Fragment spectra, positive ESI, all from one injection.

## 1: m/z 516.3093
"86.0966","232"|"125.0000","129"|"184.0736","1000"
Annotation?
Lipid: LPC 18:4 (C26H46NO7P, [M+H]+). tR 11.0 min.
Assigned peaks: 86.0966: C5H12N+; 125.0000: C2H6O4P+; 184.0736: C5H15NO4P+

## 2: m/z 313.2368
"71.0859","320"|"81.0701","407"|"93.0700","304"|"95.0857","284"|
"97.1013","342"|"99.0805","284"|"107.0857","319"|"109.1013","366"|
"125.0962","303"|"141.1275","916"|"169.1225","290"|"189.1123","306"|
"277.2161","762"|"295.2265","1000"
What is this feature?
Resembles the [M+H-H2O]+ spectrum of 8-hydroxy-8-(3-octyloxiran-2-yl)octanoic acid (CCCCCCCCC1OC1C(O)CCCCCCC(=O)O, m/z 297.2424); the precursor differs by +O. (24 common, 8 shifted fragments) That gives C18H33O4+. The formula is firmer than the structure. tR 10.4 min.
Assigned peaks: 71.0859: C5H11+; 81.0701: C6H9+; 93.0700: C7H9+; 95.0857: C7H11+; 97.1013: C7H13+; 99.0805: C6H11O+; 107.0857: C8H11+; 109.1013: C8H13+; 125.0962: C8H13O+; 141.1275: C9H17O+; 277.2161: C18H29O2+ (loss of 2 H2O); 295.2265: C18H31O3+ (loss of H2O)

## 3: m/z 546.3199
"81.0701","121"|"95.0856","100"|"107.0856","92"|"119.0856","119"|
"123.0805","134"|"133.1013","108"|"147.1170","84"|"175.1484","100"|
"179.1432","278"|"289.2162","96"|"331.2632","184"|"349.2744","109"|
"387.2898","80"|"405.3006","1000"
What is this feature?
The ion is C27H49NO8P+. tR 10.9 min.
Assigned peaks: 81.0701: C6H9+; 95.0856: C7H11+; 107.0856: C8H11+; 119.0856: C9H11+; 123.0805: C8H11O+; 133.1013: C10H13+; 147.1170: C11H15+; 175.1484: C13H19+; 179.1432: C12H19O+; 289.2162: C19H29O2+; 331.2632: C22H35O2+; 349.2744: C22H37O3+; 387.2898: C25H39O3+; 405.3006: C25H41O4+

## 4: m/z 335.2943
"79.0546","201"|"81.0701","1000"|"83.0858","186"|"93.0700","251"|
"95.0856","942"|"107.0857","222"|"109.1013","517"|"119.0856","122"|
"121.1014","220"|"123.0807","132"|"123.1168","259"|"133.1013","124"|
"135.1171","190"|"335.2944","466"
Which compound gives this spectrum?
The ion is C22H39O2+. tR 13.9 min.
Assigned peaks: 79.0546: C6H7+; 81.0701: C6H9+; 83.0858: C6H11+; 93.0700: C7H9+; 95.0856: C7H11+; 107.0857: C8H11+; 109.1013: C8H13+; 119.0856: C9H11+; 121.1014: C9H13+; 123.0807: C8H11O+; 123.1168: C9H15+; 133.1013: C10H13+; 135.1171: C10H15+; 335.2944: C22H39O2+ (precursor)

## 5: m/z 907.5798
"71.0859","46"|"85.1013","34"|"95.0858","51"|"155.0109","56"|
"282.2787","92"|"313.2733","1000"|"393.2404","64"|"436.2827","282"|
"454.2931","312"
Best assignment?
The ion is C42H89N2O14P2+. Likely class: Glycerophospholipids. tR 12.7 min.
Assigned peaks: 71.0859: C5H11+; 95.0858: C7H11+; 155.0109: C3H8O5P+; 282.2787: C18H36NO+; 313.2733: C19H37O3+; 436.2827: C21H43NO6P+; 454.2931: C21H45NO7P+

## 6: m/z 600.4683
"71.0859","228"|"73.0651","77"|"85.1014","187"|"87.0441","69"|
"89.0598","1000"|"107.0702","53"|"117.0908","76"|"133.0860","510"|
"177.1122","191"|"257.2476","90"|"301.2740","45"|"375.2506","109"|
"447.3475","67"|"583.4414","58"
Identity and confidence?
[M+NH4]+ of Polidocanol (C30H62O10); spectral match. CCCCCCCCCCCCOCCOCCOCCOCCOCCOCCOCCOCCOCCO Branching and double-bond position are not determined by this spectrum. Compound class: Organic oxygen compounds / Organooxygen compounds. tR 13.3 min.
Assigned peaks: 71.0859: C5H11+; 73.0651: C4H9O+; 85.1014: C6H13+; 87.0441: C4H7O2+; 89.0598: C4H9O2+; 107.0702: C4H11O3+; 117.0908: C6H13O2+; 133.0860: C6H13O3+; 177.1122: C8H17O4+; 257.2476: C16H33O2+; 301.2740: C18H37O3+; 583.4414: C30H63O10+ (loss of NH3)

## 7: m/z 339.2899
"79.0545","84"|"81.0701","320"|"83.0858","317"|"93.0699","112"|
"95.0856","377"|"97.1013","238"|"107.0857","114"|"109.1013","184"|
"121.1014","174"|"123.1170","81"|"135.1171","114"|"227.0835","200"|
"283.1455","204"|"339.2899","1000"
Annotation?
The ion is C21H39O3+. Likely class: Glycerolipids. tR 12.7 min.
Assigned peaks: 79.0545: C6H7+; 81.0701: C6H9+; 83.0858: C6H11+; 93.0699: C7H9+; 95.0856: C7H11+; 97.1013: C7H13+; 107.0857: C8H11+; 109.1013: C8H13+; 121.1014: C9H13+; 123.1170: C9H15+; 135.1171: C10H15+; 339.2899: C21H39O3+ (precursor)

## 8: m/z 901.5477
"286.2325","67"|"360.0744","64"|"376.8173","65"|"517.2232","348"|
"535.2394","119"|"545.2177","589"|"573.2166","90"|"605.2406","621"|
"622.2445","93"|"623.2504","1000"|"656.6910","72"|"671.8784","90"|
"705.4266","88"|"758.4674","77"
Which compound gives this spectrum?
Likely formula C55H72N4O7 ([M+H]+, ion C55H73N4O7+). Likely class: Tetrapyrroles and derivatives. tR 15.0 min.
Assigned peaks: 545.2177: C33H29N4O4+; 605.2406: C35H33N4O6+; 623.2504: C35H35N4O7+; 705.4266: C45H57N2O5+; 758.4674: C52H60N3O2+
Chance of each structure for C55H72N4O7 [M+H]+: C=CC1=C(C)C2=NC1=CC1=NC(=C(CC)C1=CO)C=c1[nH]c3c(c1C)C(=O)C(O)(C(=O)OC)C=3C1=NC(=C2)C(C)C1CCC(=O)OCC=C(C)CCCC(C)CCCC(C)CCCC(C)C, p=0.45; C=CC1=C(C)C2=NC1=CC1=NC(=CC3=NC4=C(C5=NC(=C2)C(C)C5CCC(=O)OCC=C(C)CCCC(C)CCCC(C)CCCC(C)C)C2(C(=O)OC)OOC2(O)C4=C3C)C(CC)=C1C, p=0.04; none of these, p=0.51

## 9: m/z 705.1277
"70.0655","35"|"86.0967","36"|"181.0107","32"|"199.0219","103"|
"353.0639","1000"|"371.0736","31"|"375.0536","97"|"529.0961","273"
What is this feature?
The ion is C29H30NaO19+. Likely class: Flavonoids. tR 10.0 min.
Assigned peaks: 199.0219: C6H8NaO6+; 353.0639: C17H14NaO7+; 375.0536: C12H16NaO12+; 529.0961: C23H22NaO13+

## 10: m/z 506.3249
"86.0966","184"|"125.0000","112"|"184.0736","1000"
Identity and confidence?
lysophosphatidylcholine; LPC 17:2; C25H48NO7P; [M+H]+. tR 11.5 min.
Assigned peaks: 86.0966: C5H12N+; 125.0000: C2H6O4P+; 184.0736: C5H15NO4P+

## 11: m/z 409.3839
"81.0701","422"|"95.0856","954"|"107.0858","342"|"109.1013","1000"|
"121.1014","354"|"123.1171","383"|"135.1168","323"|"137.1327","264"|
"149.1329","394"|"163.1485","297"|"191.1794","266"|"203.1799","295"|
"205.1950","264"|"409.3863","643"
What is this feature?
No confident match or formula. tR 14.2 min.

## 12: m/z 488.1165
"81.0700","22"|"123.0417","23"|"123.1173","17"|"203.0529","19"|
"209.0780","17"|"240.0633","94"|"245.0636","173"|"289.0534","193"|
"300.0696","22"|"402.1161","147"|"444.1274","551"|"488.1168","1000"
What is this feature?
Likely formula C21H23NO11 ([M+Na]+, ion C21H23NNaO11+). tR 10.0 min.
Assigned peaks: 81.0700: C6H9+; 123.0417: C5H8NaO2+; 240.0633: C12H11NNaO3+; 245.0636: C8H14NaO7+; 289.0534: C9H14NaO9+; 402.1161: C18H21NNaO8+ (loss of C3H2O3); 444.1274: C20H23NNaO9+ (loss of CO2); 488.1168: C21H23NNaO11+ (precursor)

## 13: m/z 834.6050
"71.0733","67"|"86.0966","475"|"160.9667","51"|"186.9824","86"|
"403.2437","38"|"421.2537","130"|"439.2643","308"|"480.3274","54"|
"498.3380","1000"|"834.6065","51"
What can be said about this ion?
No confident match or formula. tR 11.9 min.

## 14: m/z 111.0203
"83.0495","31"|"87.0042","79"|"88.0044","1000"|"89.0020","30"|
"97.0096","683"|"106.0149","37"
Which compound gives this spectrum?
No confident match or formula. tR 10.2 min.

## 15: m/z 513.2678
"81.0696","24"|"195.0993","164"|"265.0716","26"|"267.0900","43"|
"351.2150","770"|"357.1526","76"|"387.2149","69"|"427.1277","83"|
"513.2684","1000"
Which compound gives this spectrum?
Likely formula C24H42O10 ([M+Na]+, ion C24H42NaO10+). tR 9.7 min.
Assigned peaks: 195.0993: C9H16NaO3+; 351.2150: C18H32NaO5+; 357.1526: C15H26NaO8+; 513.2684: C24H42NaO10+ (precursor)

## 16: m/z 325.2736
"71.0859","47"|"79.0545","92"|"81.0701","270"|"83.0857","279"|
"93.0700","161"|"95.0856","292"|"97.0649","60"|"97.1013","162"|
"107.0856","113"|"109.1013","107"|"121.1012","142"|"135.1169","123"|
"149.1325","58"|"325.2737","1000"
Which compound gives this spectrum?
The ion is C20H37O3+. Likely class: Glycerolipids. tR 12.2 min.
Assigned peaks: 71.0859: C5H11+; 79.0545: C6H7+; 81.0701: C6H9+; 83.0857: C6H11+; 93.0700: C7H9+; 95.0856: C7H11+; 97.0649: C6H9O+; 97.1013: C7H13+; 107.0856: C8H11+; 109.1013: C8H13+; 121.1012: C9H13+; 135.1169: C10H15+; 149.1325: C11H17+; 325.2737: C20H37O3+ (precursor)

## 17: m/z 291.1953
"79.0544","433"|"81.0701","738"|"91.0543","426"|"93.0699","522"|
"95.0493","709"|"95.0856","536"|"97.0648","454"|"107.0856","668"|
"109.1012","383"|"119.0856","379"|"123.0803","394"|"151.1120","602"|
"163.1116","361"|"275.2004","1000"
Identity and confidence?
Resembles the [M+H-H2O]+ spectrum of FA 18:3;O2 (m/z 293.2111); the precursor differs by -H2. (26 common, 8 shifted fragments) That gives C18H27O3+. The link is tentative. tR 10.3 min.
Assigned peaks: 79.0544: C6H7+; 81.0701: C6H9+; 91.0543: C7H7+; 93.0699: C7H9+; 95.0493: C6H7O+; 95.0856: C7H11+; 97.0648: C6H9O+; 107.0856: C8H11+; 109.1012: C8H13+; 119.0856: C9H11+; 123.0803: C8H11O+; 151.1120: C10H15O+; 163.1116: C11H15O+

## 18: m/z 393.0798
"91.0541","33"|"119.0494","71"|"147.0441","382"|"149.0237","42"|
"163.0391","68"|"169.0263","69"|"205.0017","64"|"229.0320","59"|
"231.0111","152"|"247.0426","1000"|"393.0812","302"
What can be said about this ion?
Likely formula C16H18O10 ([M+Na]+, ion C16H18NaO10+). tR 15.6 min.
Assigned peaks: 119.0494: C8H7O+; 147.0441: C9H7O2+; 149.0237: C8H5O3+; 163.0391: C9H7O3+; 169.0263: C9H6NaO2+; 229.0320: C7H10NaO7+; 231.0111: C6H8NaO8+; 247.0426: C7H12NaO8+; 393.0812: C16H18NaO10+ (precursor)

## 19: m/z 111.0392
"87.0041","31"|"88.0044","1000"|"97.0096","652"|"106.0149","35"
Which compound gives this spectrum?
No annotation. tR 15.5 min.

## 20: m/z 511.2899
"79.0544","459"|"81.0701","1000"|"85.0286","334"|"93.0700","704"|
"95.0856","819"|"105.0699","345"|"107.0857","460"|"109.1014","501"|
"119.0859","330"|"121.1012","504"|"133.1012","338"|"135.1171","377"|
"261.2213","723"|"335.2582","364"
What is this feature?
Tentative composition C27H43O9+. tR 11.1 min.
Assigned peaks: 79.0544: C6H7+; 81.0701: C6H9+; 85.0286: C4H5O2+; 93.0700: C7H9+; 95.0856: C7H11+; 105.0699: C8H9+; 107.0857: C8H11+; 109.1014: C8H13+; 119.0859: C9H11+; 121.1012: C9H13+; 133.1012: C10H13+; 135.1171: C10H15+; 261.2213: C18H29O+; 335.2582: C21H35O3+

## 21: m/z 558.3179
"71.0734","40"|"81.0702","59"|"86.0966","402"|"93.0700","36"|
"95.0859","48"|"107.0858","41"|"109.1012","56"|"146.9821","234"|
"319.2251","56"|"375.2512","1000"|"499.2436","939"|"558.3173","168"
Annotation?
Likely formula C26H50NO8P ([M+Na]+, ion C26H50NNaO8P+). tR 10.8 min.
Assigned peaks: 81.0702: C6H9+; 86.0966: C5H12N+; 95.0859: C7H11+; 107.0858: C8H11+; 109.1012: C8H13+; 146.9821: C2H5NaO4P+; 319.2251: C18H32NaO3+; 375.2512: C21H36NaO4+; 499.2436: C23H41NaO8P+ (loss of C3H9N); 558.3173: C26H50NNaO8P+ (precursor)

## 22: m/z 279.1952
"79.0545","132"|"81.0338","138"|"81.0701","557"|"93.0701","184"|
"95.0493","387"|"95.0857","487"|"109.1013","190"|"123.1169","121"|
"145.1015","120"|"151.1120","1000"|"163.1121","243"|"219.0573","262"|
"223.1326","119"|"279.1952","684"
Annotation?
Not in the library, but it fragments like FA 18:3;O offset by -16.0313 = -CH4. (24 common, 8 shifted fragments) That gives C17H26O3 ([M+H]+). The formula is firmer than the structure. tR 10.8 min.
Assigned peaks: 79.0545: C6H7+; 81.0338: C5H5O+; 81.0701: C6H9+; 93.0701: C7H9+; 95.0493: C6H7O+; 95.0857: C7H11+; 109.1013: C8H13+; 123.1169: C9H15+; 145.1015: C11H13+; 151.1120: C10H15O+; 163.1121: C11H15O+; 279.1952: C17H27O3+ (precursor)

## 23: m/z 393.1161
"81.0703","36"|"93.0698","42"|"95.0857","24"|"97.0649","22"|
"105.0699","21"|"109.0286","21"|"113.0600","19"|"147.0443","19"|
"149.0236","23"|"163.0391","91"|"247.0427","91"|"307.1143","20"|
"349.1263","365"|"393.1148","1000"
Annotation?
Likely formula C17H22O9 ([M+Na]+, ion C17H22NaO9+). tR 9.6 min.
Assigned peaks: 81.0703: C6H9+; 93.0698: C7H9+; 95.0857: C7H11+; 97.0649: C6H9O+; 105.0699: C8H9+; 109.0286: C6H5O2+; 113.0600: C6H9O2+; 147.0443: C9H7O2+; 149.0236: C8H5O3+; 163.0391: C9H7O3+; 247.0427: C7H12NaO8+; 307.1143: C14H20NaO6+ (loss of C3H2O3); 349.1263: C16H22NaO7+ (loss of CO2); 393.1148: C17H22NaO9+ (precursor)
Chance of each structure for C17H22O9 [M+Na]+: O=C(O)CC(=O)OCC1OC(OCCc2ccccc2)C(O)C(O)C1O (in silico), p=0.13; none of these, p=0.87

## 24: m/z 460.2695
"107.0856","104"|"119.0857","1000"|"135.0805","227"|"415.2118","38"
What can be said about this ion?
Formula only (level 4): ion C26H38NO6+; adduct uncertain. tR 11.2 min.
Assigned peaks: 107.0856: C8H11+; 119.0857: C9H11+; 135.0805: C9H11O+

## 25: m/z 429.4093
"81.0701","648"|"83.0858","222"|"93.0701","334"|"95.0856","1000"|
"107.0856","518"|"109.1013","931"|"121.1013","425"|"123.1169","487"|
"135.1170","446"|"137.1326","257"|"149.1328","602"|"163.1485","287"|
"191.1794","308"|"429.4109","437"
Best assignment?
Likely formula C30H52O ([M+H]+, ion C30H53O+). tR 14.0 min.
Assigned peaks: 81.0701: C6H9+; 83.0858: C6H11+; 93.0701: C7H9+; 95.0856: C7H11+; 107.0856: C8H11+; 109.1013: C8H13+; 121.1013: C9H13+; 123.1169: C9H15+; 135.1170: C10H15+; 137.1326: C10H17+; 149.1328: C11H17+; 163.1485: C12H19+; 191.1794: C14H23+; 429.4109: C30H53O+ (precursor)
Chance of each structure for C30H52O [M+H]+: Diplopterol, CC(C)(O)C1CCC2(C)C1CCC1(C)C2CCC2C3(C)CCCC(C)(C)C3CCC21C, p=0.11; Ambrein, C=C1CCCC(C)(C)C1CCC(C)=CCCC1C(C)(O)CCC2C(C)(C)CCCC21C, p=0.05; moretan-29-ol, CC(CO)C1CCC2(C)C1CCC1(C)C2CCC2C3(C)CCCC(C)(C)C3CCC21C, p=0.05; none of these, p=0.79

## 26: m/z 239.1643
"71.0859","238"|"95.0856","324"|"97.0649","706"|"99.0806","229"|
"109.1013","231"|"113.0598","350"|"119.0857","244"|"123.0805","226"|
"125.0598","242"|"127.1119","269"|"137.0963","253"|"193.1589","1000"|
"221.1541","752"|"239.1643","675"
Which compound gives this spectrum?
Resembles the [M+H-H2O]+ spectrum of 2-(6-hydroxy-6-methyloctyl)-2H-furan-5-one (CCC(C)(O)CCCCCC1C=CC(=O)O1, m/z 209.1536); the precursor differs by +CH2O. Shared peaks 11, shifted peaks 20. Ion formula C14H23O3+. The scaffold is a hypothesis. tR 9.9 min.
Assigned peaks: 95.0856: C7H11+; 97.0649: C6H9O+; 99.0806: C6H11O+; 109.1013: C8H13+; 113.0598: C6H9O2+; 119.0857: C9H11+; 123.0805: C8H11O+; 125.0598: C7H9O2+; 127.1119: C8H15O+; 137.0963: C9H13O+; 193.1589: C13H21O+ (loss of CH2O2); 221.1541: C14H21O2+ (loss of H2O); 239.1643: C14H23O3+ (precursor)

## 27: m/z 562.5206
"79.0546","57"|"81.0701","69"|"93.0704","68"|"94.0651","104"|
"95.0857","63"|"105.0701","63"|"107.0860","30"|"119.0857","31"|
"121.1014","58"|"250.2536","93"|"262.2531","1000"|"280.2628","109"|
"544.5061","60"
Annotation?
Likely formula C36H67NO3 ([M+H]+, ion C36H68NO3+). Likely class: Fatty Acyls. tR 14.4 min.
Assigned peaks: 79.0546: C6H7+; 81.0701: C6H9+; 93.0704: C7H9+; 94.0651: C6H8N+; 95.0857: C7H11+; 105.0701: C8H9+; 121.1014: C9H13+; 250.2536: C17H32N+; 262.2531: C18H32N+; 280.2628: C18H34NO+

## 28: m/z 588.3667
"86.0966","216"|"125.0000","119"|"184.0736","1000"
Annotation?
Lipid PC 22:3 (C30H54NO8P, [M+H]+); chains and positions are not fixed. tR 11.0 min.
Assigned peaks: 86.0966: C5H12N+; 125.0000: C2H6O4P+; 184.0736: C5H15NO4P+

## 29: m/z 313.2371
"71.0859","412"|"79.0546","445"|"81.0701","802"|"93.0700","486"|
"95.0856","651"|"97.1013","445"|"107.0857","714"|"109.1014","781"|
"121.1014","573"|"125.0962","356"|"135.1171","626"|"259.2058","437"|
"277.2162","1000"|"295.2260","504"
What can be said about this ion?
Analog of FA 18:2;O; mass difference +15.9949, +O. (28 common, 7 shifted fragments) Formula C18H32O4, [M+H]+. Probably an extra oxygen (hydroxylated or oxidized form); the site is not known. The link is tentative. tR 10.8 min.
Assigned peaks: 71.0859: C5H11+; 79.0546: C6H7+; 81.0701: C6H9+; 93.0700: C7H9+; 95.0856: C7H11+; 97.1013: C7H13+; 107.0857: C8H11+; 109.1014: C8H13+; 121.1014: C9H13+; 125.0962: C8H13O+; 135.1171: C10H15+; 259.2058: C18H27O+ (loss of 3 H2O); 277.2162: C18H29O2+ (loss of 2 H2O); 295.2260: C18H31O3+ (loss of H2O)

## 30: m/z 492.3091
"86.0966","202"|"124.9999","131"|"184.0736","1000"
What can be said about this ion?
[M+H]+ of LPC 16:2, C24H46NO7P (rule-based lipid annotation). tR 11.0 min.
Assigned peaks: 86.0966: C5H12N+; 124.9999: C2H6O4P+; 184.0736: C5H15NO4P+

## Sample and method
Organism or sample type: Solanum lycopersicum
Instrument: Q Exactive
Preparation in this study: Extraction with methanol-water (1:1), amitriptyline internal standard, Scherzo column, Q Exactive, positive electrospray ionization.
Sample: material: Placenta; extract: methanol-water (1:1); method: Scherzo column, positive ESI, Q Exactive
Study: Tomato Endophyte Positive Mode
